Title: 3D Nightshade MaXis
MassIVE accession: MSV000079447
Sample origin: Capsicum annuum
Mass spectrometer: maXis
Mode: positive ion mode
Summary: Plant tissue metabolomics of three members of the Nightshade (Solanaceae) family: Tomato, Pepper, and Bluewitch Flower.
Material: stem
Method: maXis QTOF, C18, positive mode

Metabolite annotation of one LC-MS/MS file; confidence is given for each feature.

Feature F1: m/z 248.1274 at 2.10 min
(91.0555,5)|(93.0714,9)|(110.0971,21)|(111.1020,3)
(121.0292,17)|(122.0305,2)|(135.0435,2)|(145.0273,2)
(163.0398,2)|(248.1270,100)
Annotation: Ion C14H18NO3+, likely [M+H]+ of C14H17NO3; structure open. Likely class: Benzene and substituted derivatives. (p = 1.00).
Structure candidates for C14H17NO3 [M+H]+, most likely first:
- [(1S,5R)-8-azabicyclo[3.2.1]octan-3-yl] 4-hydroxybenzoate, O=C(OC1CC2CCC(C1)N2)c1ccc(O)cc1 (in silico): 10%
- O=C(OC1CC2CCC(C1)N2)c1cccc(O)c1 (in silico): 6%
- O=C(OC1CC2CCC(C1)N2)c1ccccc1O (in silico): 3%
- other: 81%
Annotated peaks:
- 91.0555 = C7H7+ (C7H11NO3 lost)
- 110.0971 = C7H12N+ (C7H6O3 lost)
- 121.0292 = C7H5O2+ (C7H13NO lost)
- 135.0435 = C8H7O2+ (C6H11NO lost)
- 145.0273 = C9H5O2+ (C5H13NO lost)
- 163.0398 = C9H7O3+ (C5H11N lost)
- 248.1270 = C14H18NO3+ precursor

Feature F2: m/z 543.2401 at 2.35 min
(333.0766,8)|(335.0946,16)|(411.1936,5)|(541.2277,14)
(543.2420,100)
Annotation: Ion C24H40NaO12+, likely [M+Na]+ of C24H40O12; structure open. (p = 0.94).
Annotated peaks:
- 333.0766 = C11H18NaO10+
- 543.2420 = C24H40NaO12+ precursor

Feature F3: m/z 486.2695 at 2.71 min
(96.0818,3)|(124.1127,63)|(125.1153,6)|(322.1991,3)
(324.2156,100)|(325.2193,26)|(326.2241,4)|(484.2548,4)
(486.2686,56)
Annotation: Ion formula C24H40NO9+; adduct and structure open. (p = 0.91).
Annotated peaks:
- 124.1127 = C8H14N+
- 324.2156 = C18H30NO4+ (C6H10O5 lost)
- 486.2686 = C24H40NO9+ precursor

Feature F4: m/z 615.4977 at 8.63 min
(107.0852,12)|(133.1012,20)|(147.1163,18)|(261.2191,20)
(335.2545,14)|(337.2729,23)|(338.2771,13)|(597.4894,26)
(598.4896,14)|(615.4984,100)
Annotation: Ion C39H67O5+, likely [M+H]+ of C39H66O5; structure open. Likely class: Glycerolipids. (p = 0.94).
Annotated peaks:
- 107.0852 = C8H11+
- 133.1012 = C10H13+
- 147.1163 = C11H15+
- 261.2191 = C18H29O+
- 337.2729 = C21H37O3+
- 597.4894 = C39H65O4+ (H2O lost)
- 615.4984 = C39H67O5+ precursor
